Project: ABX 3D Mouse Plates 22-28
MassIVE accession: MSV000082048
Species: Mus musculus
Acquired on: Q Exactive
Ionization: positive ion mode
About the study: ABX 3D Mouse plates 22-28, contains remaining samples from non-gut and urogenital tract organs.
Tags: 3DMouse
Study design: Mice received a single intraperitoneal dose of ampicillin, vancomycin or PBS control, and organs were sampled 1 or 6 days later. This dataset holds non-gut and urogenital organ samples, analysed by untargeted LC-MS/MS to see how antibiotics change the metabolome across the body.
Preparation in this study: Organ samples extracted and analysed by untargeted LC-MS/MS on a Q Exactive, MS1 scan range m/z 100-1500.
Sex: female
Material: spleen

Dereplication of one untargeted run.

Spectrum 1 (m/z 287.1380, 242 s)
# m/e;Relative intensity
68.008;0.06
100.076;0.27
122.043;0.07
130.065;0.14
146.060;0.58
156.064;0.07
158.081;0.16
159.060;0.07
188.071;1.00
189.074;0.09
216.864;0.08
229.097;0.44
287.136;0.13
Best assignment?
C16H19N2O3+; most likely C16H18N2O3 as [M+H]+. No structure assigned.
Candidates for C16H18N2O3 [M+H]+, with the chance of each: CC(=O)C=C(C)NC(Cc1c[nH]c2ccccc12)C(=O)O, p=49% | other, p=51%
Fragment ions: m/z 287.136 precursor | m/z 229.097 C13H13N2O2+ (loss of C3H6O) | m/z 188.071 C11H10NO2+ (loss of C5H9NO) | m/z 158.081 C7H12NO3+ | m/z 156.064 C7H10NO3+ | m/z 146.060 C9H8NO+ | m/z 130.065 C9H8N+ | m/z 100.076 C5H10NO+

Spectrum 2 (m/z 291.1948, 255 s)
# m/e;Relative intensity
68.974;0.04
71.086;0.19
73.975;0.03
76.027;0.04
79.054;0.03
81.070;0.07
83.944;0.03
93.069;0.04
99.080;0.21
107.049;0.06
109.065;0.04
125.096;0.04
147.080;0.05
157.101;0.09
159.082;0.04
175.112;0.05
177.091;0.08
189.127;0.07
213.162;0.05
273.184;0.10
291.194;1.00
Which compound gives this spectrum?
Ion formula probably C18H27O3+.
Fragment ions: m/z 291.194 precursor | m/z 273.184 C18H25O2+ (loss of H2O) | m/z 189.127 C13H17O+ | m/z 177.091 C11H13O2+ | m/z 175.112 C12H15O+ | m/z 157.101 C12H13+ | m/z 147.080 C10H11O+ | m/z 125.096 C8H13O+ | m/z 109.065 C7H9O+ | m/z 107.049 C7H7O+ | m/z 99.080 C6H11O+ | m/z 93.069 C7H9+ | m/z 81.070 C6H9+ | m/z 79.054 C6H7+ | m/z 71.086 C5H11+

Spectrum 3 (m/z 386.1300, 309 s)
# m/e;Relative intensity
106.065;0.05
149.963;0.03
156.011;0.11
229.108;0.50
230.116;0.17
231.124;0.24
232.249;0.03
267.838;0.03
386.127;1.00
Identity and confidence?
No confident match or formula.

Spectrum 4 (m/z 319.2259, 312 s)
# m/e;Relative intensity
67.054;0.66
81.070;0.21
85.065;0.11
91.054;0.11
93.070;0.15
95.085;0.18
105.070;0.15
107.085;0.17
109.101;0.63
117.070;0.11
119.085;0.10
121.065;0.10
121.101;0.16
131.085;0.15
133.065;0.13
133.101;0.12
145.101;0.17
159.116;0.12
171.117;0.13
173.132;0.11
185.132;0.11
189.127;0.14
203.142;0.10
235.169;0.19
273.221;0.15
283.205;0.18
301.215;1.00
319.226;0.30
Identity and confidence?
Ion formula C20H31O3+; adduct and structure open.
Fragment ions: m/z 319.226 precursor | m/z 301.215 C20H29O2+ (loss of H2O) | m/z 283.205 C20H27O+ (loss of 2 H2O) | m/z 273.221 C19H29O+ (loss of CH2O2) | m/z 235.169 C15H23O2+ (loss of C5H8O) | m/z 203.142 C14H19O+ | m/z 189.127 C13H17O+ | m/z 185.132 C14H17+ | m/z 173.132 C13H17+ | m/z 171.117 C13H15+ | m/z 159.116 C12H15+ | m/z 145.101 C11H13+ | m/z 133.101 C10H13+ | m/z 133.065 C9H9O+ | m/z 131.085 C10H11+ | m/z 121.101 C9H13+ | m/z 121.065 C8H9O+ | m/z 119.085 C9H11+ | m/z 117.070 C9H9+ | m/z 109.101 C8H13+ | m/z 107.085 C8H11+ | m/z 105.070 C8H9+ | m/z 95.085 C7H11+ | m/z 93.070 C7H9+ | m/z 91.054 C7H7+ | m/z 85.065 C5H9O+ | m/z 81.070 C6H9+ | m/z 67.054 C5H7+

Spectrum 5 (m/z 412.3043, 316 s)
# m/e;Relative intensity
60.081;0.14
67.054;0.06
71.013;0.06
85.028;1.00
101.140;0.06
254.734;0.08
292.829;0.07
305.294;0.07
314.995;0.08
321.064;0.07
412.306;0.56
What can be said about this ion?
Level 3: CAR 16:2;O | C23H41NO5 | [M+H]+. The places of the oxygens and of any double bond are not determined.
Fragment ions: m/z 412.306 precursor | m/z 85.028 C4H5O2+ | m/z 71.013 C3H3O2+ | m/z 67.054 C5H7+ | m/z 60.081 C3H10N+

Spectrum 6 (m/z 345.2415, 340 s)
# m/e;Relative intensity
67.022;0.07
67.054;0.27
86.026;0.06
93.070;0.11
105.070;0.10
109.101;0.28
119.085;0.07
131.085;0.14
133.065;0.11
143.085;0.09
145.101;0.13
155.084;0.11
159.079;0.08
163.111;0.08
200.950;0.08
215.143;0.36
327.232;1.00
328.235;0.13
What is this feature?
Ion formula C22H33O3+; adduct and structure open.
Fragment ions: m/z 327.232 C22H31O2+ (loss of H2O) | m/z 215.143 C15H19O+ | m/z 163.111 C11H15O+ | m/z 145.101 C11H13+ | m/z 143.085 C11H11+ | m/z 133.065 C9H9O+ | m/z 131.085 C10H11+ | m/z 119.085 C9H11+ | m/z 109.101 C8H13+ | m/z 105.070 C8H9+ | m/z 93.070 C7H9+ | m/z 67.054 C5H7+

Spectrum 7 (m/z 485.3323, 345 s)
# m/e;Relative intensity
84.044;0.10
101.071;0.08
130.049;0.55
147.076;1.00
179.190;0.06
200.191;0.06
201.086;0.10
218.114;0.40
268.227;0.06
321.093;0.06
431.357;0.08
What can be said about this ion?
C24H45N4O6+; most likely C24H44N4O6 as [M+H]+. No structure assigned. Class: Carboxylic acids and derivatives.
Candidates for C24H44N4O6 [M+H]+, with the chance of each: CCCCCCCCCCCCCC(=O)NCC(=O)NC(C)C(=O)NC(CCC(N)=O)C(=O)O, p=49% | other, p=51%
Fragment ions: m/z 268.227 C16H30NO2+ | m/z 218.114 C8H16N3O4+ | m/z 147.076 C5H11N2O3+ | m/z 130.049 C5H8NO3+ | m/z 101.071 C4H9N2O+ | m/z 84.044 C4H6NO+

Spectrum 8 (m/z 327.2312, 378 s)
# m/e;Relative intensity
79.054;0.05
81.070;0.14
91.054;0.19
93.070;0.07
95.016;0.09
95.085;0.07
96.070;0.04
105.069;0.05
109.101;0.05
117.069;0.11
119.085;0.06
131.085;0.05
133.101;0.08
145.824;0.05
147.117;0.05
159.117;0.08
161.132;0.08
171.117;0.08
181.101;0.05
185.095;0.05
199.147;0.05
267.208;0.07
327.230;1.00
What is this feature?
Ion formula C22H31O2+; adduct and structure open.
Fragment ions: m/z 327.230 precursor | m/z 199.147 C15H19+ | m/z 185.095 C13H13O+ | m/z 181.101 C14H13+ | m/z 171.117 C13H15+ | m/z 161.132 C12H17+ | m/z 159.117 C12H15+ | m/z 147.117 C11H15+ | m/z 133.101 C10H13+ | m/z 131.085 C10H11+ | m/z 119.085 C9H11+ | m/z 117.069 C9H9+ | m/z 109.101 C8H13+ | m/z 105.069 C8H9+ | m/z 95.085 C7H11+ | m/z 93.070 C7H9+ | m/z 91.054 C7H7+ | m/z 81.070 C6H9+ | m/z 79.054 C6H7+

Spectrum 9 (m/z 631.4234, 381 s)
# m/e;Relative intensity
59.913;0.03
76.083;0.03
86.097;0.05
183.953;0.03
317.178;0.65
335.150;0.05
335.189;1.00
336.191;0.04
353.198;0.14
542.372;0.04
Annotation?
No confident match or formula.

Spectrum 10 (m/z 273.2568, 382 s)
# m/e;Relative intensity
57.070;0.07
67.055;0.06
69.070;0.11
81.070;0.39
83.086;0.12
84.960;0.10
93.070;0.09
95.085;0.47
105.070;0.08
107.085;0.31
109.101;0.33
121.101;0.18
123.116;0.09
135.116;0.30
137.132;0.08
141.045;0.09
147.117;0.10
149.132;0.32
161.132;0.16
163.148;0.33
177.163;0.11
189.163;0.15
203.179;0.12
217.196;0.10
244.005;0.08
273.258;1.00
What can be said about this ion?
Ion formula C20H33+; adduct and structure open.
Fragment ions: m/z 273.258 precursor | m/z 203.179 C15H23+ (loss of C5H10) | m/z 189.163 C14H21+ (loss of C6H12) | m/z 177.163 C13H21+ (loss of C7H12) | m/z 163.148 C12H19+ | m/z 161.132 C12H17+ | m/z 149.132 C11H17+ | m/z 147.117 C11H15+ | m/z 137.132 C10H17+ | m/z 135.116 C10H15+ | m/z 123.116 C9H15+ | m/z 121.101 C9H13+ | m/z 109.101 C8H13+ | m/z 107.085 C8H11+ | m/z 105.070 C8H9+ | m/z 95.085 C7H11+ | m/z 93.070 C7H9+ | m/z 83.086 C6H11+ | m/z 81.070 C6H9+ | m/z 69.070 C5H9+ | m/z 67.055 C5H7+ | m/z 57.070 C4H9+

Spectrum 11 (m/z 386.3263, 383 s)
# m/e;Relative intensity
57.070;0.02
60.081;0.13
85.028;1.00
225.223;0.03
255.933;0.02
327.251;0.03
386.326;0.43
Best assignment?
[M+H]+ of CAR 15:0, C22H43NO4 (rule-based lipid annotation).
Fragment ions: m/z 386.326 precursor | m/z 85.028 C4H5O2+ | m/z 60.081 C3H10N+

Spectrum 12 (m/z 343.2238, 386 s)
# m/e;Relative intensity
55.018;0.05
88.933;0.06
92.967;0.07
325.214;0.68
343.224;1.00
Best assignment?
Ion formula C20H32NaO3+; adduct and structure open.
Candidates for C20H32O3 [M+Na]+, with the chance of each: C=CC(C)(O)CCC1C(=C)CCC2C(C)(C(=O)O)CCCC12C, p=13% | other, p=87%
Fragment ions: m/z 343.224 precursor | m/z 325.214 C20H30NaO2+ (loss of H2O) | m/z 55.018 C3H3O+

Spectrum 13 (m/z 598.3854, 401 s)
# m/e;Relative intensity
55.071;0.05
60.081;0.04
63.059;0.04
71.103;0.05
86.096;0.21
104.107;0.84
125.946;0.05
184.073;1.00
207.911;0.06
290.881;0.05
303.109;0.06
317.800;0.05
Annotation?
Lipid: LPC 24:5 (C32H56NO7P, [M+H]+).
Fragment ions: m/z 184.073 C5H15NO4P+ | m/z 104.107 C5H14NO+ | m/z 86.096 C5H12N+ | m/z 60.081 C3H10N+

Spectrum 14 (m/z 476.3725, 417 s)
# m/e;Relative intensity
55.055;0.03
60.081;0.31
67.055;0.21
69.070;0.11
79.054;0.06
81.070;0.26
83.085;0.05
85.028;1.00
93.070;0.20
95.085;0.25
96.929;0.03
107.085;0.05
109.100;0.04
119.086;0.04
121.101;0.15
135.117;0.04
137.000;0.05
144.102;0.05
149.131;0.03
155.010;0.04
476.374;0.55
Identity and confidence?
Ion formula C29H50NO4+; adduct and structure open.
Fragment ions: m/z 476.374 precursor | m/z 144.102 C7H14NO2+ | m/z 121.101 C9H13+ | m/z 107.085 C8H11+ | m/z 95.085 C7H11+ | m/z 93.070 C7H9+ | m/z 85.028 C4H5O2+ | m/z 83.085 C6H11+ | m/z 81.070 C6H9+ | m/z 79.054 C6H7+ | m/z 69.070 C5H9+ | m/z 67.055 C5H7+ | m/z 60.081 C3H10N+

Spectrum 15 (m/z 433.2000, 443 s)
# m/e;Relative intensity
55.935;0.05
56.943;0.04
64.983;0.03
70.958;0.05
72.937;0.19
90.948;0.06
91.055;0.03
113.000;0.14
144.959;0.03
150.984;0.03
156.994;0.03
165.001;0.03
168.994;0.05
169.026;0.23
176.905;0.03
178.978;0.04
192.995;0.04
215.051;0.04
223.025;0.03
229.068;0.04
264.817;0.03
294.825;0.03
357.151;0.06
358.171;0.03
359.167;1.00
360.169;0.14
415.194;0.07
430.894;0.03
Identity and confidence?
Not annotated.

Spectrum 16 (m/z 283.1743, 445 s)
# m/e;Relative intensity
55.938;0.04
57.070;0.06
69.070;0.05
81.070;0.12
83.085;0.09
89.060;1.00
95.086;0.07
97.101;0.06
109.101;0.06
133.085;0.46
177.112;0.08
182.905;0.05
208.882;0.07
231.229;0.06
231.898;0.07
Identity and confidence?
Ion formula C12H27O7+; adduct and structure open. May be an in-source fragment.
Fragment ions: m/z 177.112 C8H17O4+ | m/z 133.085 C6H13O3+ | m/z 109.101 C8H13+ | m/z 97.101 C7H13+ | m/z 95.086 C7H11+ | m/z 89.060 C4H9O2+ | m/z 83.085 C6H11+ | m/z 81.070 C6H9+ | m/z 69.070 C5H9+ | m/z 57.070 C4H9+

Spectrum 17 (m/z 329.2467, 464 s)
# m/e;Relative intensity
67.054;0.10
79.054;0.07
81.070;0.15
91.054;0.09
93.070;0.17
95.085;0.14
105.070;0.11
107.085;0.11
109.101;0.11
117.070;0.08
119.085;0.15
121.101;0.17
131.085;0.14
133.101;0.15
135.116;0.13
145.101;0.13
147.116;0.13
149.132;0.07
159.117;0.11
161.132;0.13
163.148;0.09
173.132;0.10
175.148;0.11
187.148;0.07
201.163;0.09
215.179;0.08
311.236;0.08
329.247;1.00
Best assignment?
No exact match. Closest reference: FA 20:4;O ([M+H-H2O]+ 303.2319), shifted by +26.0157 (+C2H2). Ion formula C22H33O2+. Most simply C2H2 more (two carbons and a double bond), position undetermined. Treat the relationship as a lead only.
Fragment ions: m/z 329.247 precursor | m/z 311.236 C22H31O+ (loss of H2O) | m/z 215.179 C16H23+ | m/z 201.163 C15H21+ | m/z 187.148 C14H19+ | m/z 175.148 C13H19+ | m/z 173.132 C13H17+ | m/z 163.148 C12H19+ | m/z 161.132 C12H17+ | m/z 159.117 C12H15+ | m/z 149.132 C11H17+ | m/z 147.116 C11H15+ | m/z 145.101 C11H13+ | m/z 135.116 C10H15+ | m/z 133.101 C10H13+ | m/z 131.085 C10H11+ | m/z 121.101 C9H13+ | m/z 119.085 C9H11+ | m/z 117.070 C9H9+ | m/z 109.101 C8H13+ | m/z 107.085 C8H11+ | m/z 105.070 C8H9+ | m/z 95.085 C7H11+ | m/z 93.070 C7H9+ | m/z 91.054 C7H7+ | m/z 81.070 C6H9+ | m/z 79.054 C6H7+ | m/z 67.054 C5H7+

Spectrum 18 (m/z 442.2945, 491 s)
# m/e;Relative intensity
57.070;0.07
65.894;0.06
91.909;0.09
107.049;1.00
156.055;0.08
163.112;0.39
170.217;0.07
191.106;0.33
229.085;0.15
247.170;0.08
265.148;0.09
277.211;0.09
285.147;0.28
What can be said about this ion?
C27H40NO4+; most likely C27H36O4 as [M+NH4]+. No structure assigned. Class: Benzene and substituted derivatives.
Fragment ions: m/z 285.147 C18H21O3+ | m/z 247.170 C16H23O2+ | m/z 229.085 C14H13O3+ | m/z 191.106 C12H15O2+ | m/z 163.112 C11H15O+ | m/z 107.049 C7H7O+ | m/z 57.070 C4H9+

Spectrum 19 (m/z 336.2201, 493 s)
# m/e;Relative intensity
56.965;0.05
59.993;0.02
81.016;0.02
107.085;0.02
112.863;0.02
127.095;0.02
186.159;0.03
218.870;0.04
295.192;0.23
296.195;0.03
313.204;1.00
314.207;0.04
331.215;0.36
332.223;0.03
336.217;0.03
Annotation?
No annotation.

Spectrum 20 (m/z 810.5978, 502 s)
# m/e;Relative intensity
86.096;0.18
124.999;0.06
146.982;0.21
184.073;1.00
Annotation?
C46H85NO8P+; most likely C46H84NO8P as [M+H]+. No structure assigned.
Fragment ions: m/z 184.073 C5H15NO4P+ | m/z 124.999 C2H6O4P+ | m/z 86.096 C5H12N+

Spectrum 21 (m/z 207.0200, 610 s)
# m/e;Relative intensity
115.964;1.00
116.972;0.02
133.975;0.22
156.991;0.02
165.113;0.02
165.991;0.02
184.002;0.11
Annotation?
No confident match or formula.

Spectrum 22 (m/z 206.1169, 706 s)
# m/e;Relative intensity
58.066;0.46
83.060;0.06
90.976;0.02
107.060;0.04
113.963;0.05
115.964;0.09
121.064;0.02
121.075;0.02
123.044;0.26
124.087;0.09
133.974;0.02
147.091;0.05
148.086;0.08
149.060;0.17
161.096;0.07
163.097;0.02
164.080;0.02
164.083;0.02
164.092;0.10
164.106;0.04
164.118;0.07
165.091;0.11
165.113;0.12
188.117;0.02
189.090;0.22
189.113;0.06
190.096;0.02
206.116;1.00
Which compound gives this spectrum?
Ion formula C12H16NO2+; adduct and structure open.
Fragment ions: m/z 206.116 precursor | m/z 189.090 C12H13O2+ (loss of NH3) | m/z 165.091 C10H13O2+ (loss of C2H3N) | m/z 164.106 C10H14NO+ (loss of C2H2O) | m/z 161.096 C11H13O+ (loss of CH3NO) | m/z 149.060 C9H9O2+ (loss of C3H7N) | m/z 123.044 C7H7O2+ (loss of C5H9N) | m/z 121.064 C8H9O+ (loss of C4H7NO) | m/z 58.066 C3H8N+
